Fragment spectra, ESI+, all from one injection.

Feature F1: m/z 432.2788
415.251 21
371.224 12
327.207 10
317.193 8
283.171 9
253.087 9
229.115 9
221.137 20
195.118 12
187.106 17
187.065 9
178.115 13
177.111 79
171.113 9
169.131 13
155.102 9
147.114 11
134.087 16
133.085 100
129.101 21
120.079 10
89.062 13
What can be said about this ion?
Composition C18H42NO10+; not identified further. (p = 0.99). Eluted at 3.2 min.
Assigned peaks: 120.079 = C8H10N+; 133.085 = C6H13O3+; 177.111 = C8H17O4+; 221.137 = C10H21O5+; 317.193 = C16H29O6+; 371.224 = C16H35O9+ loss of C2H7NO; 415.251 = C18H39O10+ loss of NH3

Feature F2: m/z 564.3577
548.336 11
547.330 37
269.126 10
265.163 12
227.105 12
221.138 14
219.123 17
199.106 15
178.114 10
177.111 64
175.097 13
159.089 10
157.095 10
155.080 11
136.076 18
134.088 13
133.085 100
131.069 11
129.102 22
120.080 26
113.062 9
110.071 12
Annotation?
Composition C24H54NO13+; not identified further. (p = 0.98). Eluted at 3.8 min.
Assigned peaks: 131.069 = C6H11O3+; 133.085 = C6H13O3+; 175.097 = C11H13NO+•; 177.111 = C8H17O4+; 219.123 = C10H19O5+; 221.138 = C10H21O5+; 227.105 = C15H15O2+; 265.163 = C12H25O6+; 547.330 = C24H51O13+ loss of NH3

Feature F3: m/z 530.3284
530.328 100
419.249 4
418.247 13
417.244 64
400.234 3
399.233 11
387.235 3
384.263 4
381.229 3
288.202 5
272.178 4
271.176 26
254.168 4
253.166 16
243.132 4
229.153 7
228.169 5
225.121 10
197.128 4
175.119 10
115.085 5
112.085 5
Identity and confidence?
Likely formula C23H43N7O7 ([M+H]+, ion C23H44N7O7+). (p = 0.91). Eluted at 4.2 min.
Assigned peaks: 115.085 = C5H11N2O+; 175.119 = C6H15N4O2+; 197.128 = C10H17N2O2+; 271.176 = C12H23N4O3+; 288.202 = C12H26N5O3+; 399.233 = C17H31N6O5+; 417.244 = C17H33N6O6+; 530.328 = C23H44N7O7+ precursor

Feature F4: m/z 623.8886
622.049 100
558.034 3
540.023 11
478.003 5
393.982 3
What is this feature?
Not annotated. Eluted at 5.1 min.

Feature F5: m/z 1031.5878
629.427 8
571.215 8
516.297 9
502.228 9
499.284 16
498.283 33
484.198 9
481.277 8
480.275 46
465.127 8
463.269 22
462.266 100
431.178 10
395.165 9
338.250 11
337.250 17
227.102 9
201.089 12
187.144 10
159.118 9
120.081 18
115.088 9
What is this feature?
Composition C52H91N2O14S2+; not identified further. (p = 0.95). Eluted at 5.9 min.
Assigned peaks: 120.081 = C8H10N+; 187.144 = C9H19N2O2+; 227.102 = C10H15N2O4+; 338.250 = C20H36NOS+
Candidates for C26H45NO7S [2M+H]+, with the chance of each: taurohyocholic acid, CC(CCC(=O)NCCS(=O)(=O)O)C1CCC2C3C(O)C(O)C4CC(O)CCC4(C)C3CCC12C 10%; Taurocholic acid, CC(CCC(=O)NCCS(=O)(=O)O)C1CCC2C3C(O)CC4CC(O)CCC4(C)C3CC(O)C12C 4%; CC(CCC(=O)NCCS(=O)(=O)O)C1CCC2C3C(O)CC4CC(O)CCC4(C)C3(O)CCC12C 4%; not listed 82%

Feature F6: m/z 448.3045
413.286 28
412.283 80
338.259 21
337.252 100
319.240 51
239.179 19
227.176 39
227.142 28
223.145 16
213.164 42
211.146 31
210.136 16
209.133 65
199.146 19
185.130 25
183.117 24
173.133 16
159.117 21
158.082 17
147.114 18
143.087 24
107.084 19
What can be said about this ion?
Composition C26H42NO5+; not identified further. Class: Steroids and steroid derivatives. (p = 1.00). Eluted at 6.2 min.
Assigned peaks: 158.082 = C7H12NO3+; 159.117 = C12H15+; 173.133 = C13H17+; 183.117 = C14H15+; 199.146 = C15H19+; 209.133 = C16H17+; 211.146 = C16H19+; 213.164 = C16H21+; 227.142 = C16H19O+; 239.179 = C18H23+; 319.240 = C24H31+; 337.252 = C24H33O+; 338.259 = C24H34O+•; 412.283 = C26H38NO3+ loss of 2 H2O

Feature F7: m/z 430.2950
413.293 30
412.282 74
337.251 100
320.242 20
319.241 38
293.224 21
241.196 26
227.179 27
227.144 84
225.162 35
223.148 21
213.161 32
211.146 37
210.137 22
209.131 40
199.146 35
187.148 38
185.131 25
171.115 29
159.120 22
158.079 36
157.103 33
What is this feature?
Composition C26H40NO4+; not identified further. Class: Steroids and steroid derivatives. (p = 1.00). Eluted at 6.2 min.
Assigned peaks: 171.115 = C13H15+; 185.131 = C14H17+; 187.148 = C14H19+; 199.146 = C15H19+; 209.131 = C16H17+; 211.146 = C16H19+; 223.148 = C17H19+; 225.162 = C17H21+; 227.144 = C16H19O+; 227.179 = C17H23+; 241.196 = C18H25+; 293.224 = C22H29+; 319.241 = C24H31+; 337.251 = C24H33O+ loss of C2H7NO3; 412.282 = C26H38NO3+ loss of H2O; 413.293 = C26H39NO3+•

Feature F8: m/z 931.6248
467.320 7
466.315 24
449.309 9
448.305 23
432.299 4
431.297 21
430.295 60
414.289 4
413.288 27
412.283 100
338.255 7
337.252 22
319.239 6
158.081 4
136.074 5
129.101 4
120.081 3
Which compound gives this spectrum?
Composition C52H87N2O12+; not identified further. (p = 1.00). Eluted at 6.3 min.
Assigned peaks: 129.101 = C6H13N2O+; 136.074 = C8H10NO+; 337.252 = C24H33O+; 412.283 = C26H38NO3+; 430.295 = C26H40NO4+; 448.305 = C26H42NO5+; 466.315 = C26H44NO6+
Candidates for C26H43NO6 [2M+H]+, with the chance of each: glycocholic acid, CC(CCC(=O)NCC(=O)O)C1CCC2C3C(O)CC4CC(O)CCC4(C)C3CC(O)C12C 30%; not listed 70%

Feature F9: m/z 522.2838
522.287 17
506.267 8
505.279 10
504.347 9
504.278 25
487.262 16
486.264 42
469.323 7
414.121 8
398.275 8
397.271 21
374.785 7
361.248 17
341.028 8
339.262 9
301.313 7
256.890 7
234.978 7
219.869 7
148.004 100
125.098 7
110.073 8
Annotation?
Composition C26H45NNaO6S+; not identified further. (p = 0.99). Eluted at 6.6 min.
Candidates for C26H45NO6S [M+Na]+, with the chance of each: Taurodeoxycholic acid, CC(CCC(=O)NCCS(=O)(=O)O)C1CCC2C3CCC4CC(O)CCC4(C)C3CC(O)C12C 12%; Taurochenodeoxycholic acid, CC(CCC(=O)NCCS(=O)(=O)O)C1CCC2C3C(O)CC4CC(O)CCC4(C)C3CCC12C 3%; not listed 85%

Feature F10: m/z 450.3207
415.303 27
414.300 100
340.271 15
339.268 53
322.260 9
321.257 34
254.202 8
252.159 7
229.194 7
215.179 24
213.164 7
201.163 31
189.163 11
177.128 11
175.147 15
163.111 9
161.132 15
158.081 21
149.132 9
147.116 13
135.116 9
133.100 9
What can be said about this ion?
Composition C26H44NO5+; not identified further. Possibly formed in the source. (p = 1.00). Eluted at 7.0 min.
Assigned peaks: 133.100 = C10H13+; 135.116 = C10H15+; 147.116 = C11H15+; 149.132 = C11H17+; 158.081 = C7H12NO3+; 161.132 = C12H17+; 163.111 = C11H15O+; 175.147 = C13H19+; 177.128 = C12H17O+; 189.163 = C14H21+; 201.163 = C15H21+; 213.164 = C16H21+; 215.179 = C16H23+; 229.194 = C17H25+; 252.159 = C14H22NO3+; 321.257 = C24H33+; 339.268 = C24H35O+; 414.300 = C26H40NO3+ loss of 2 H2O

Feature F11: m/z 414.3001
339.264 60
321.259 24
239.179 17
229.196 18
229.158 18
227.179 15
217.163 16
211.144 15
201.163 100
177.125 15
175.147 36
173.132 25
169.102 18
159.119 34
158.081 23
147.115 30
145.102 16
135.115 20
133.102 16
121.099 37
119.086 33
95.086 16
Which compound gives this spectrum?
Composition C26H40NO3+; not identified further. Class: Steroids and steroid derivatives. Possibly formed in the source. (p = 1.00). Eluted at 7.0 min.
Assigned peaks: 95.086 = C7H11+; 119.086 = C9H11+; 133.102 = C10H13+; 145.102 = C11H13+; 158.081 = C7H12NO3+; 169.102 = C13H13+; 173.132 = C13H17+; 175.147 = C13H19+; 201.163 = C15H21+; 227.179 = C17H23+; 229.158 = C16H21O+; 229.196 = C17H25+; 239.179 = C18H23+; 321.259 = C24H33+ loss of C2H7NO3

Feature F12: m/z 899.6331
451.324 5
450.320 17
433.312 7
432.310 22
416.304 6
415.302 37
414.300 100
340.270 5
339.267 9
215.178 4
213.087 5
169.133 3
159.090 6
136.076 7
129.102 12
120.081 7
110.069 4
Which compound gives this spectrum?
Composition C52H87N2O10+; not identified further. (p = 1.00). Eluted at 7.2 min.
Assigned peaks: 120.081 = C8H10N+; 129.102 = C6H13N2O+; 136.076 = C8H10NO+; 159.090 = C10H11N2+; 213.087 = C9H13N2O4+; 339.267 = C24H35O+; 414.300 = C26H40NO3+; 432.310 = C26H42NO4+; 450.320 = C26H44NO5+
Candidates for C26H43NO5 [2M+H]+, with the chance of each: Glycoursodeoxycholic acid, CC(CCC(=O)NCC(=O)O)C1CCC2C3C(O)CC4CC(O)CCC4(C)C3CCC12C 30%; glycodeoxycholic acid, CC(CCC(=O)NCC(=O)O)C1CCC2C3CCC4CC(O)CCC4(C)C3CC(O)C12C 8%; Glycohyodeoxycholic acid, CC(CCC(=O)NCC(=O)O)C1CCC2C3CC(O)C4CC(O)CCC4(C)C3CCC12C 6%; CC(CCC(=O)NCOC=O)C1CCC2C3C(O)CC4CC(O)CCC4(C)C3CCC12C 3%; not listed 53%

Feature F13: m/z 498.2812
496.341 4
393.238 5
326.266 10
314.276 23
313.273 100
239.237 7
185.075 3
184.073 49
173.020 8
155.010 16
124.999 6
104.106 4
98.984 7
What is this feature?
[M+H]+ of LPS 16:0, C22H44NO9P. (p = 0.91). Eluted at 8.6 min.
Assigned peaks: 98.984 = H4O4P+; 124.999 = C2H6O4P+; 155.010 = C3H8O5P+; 173.020 = C3H10O6P+; 184.073 = C5H15NO4P+; 239.237 = C16H31O+; 313.273 = C19H37O3+; 326.266 = C19H36NO3+; 393.238 = C19H38O6P+

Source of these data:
Species: Homo sapiens
MS platform: maXis
Run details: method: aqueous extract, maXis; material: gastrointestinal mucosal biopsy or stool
Study: Human dataset
MassIVE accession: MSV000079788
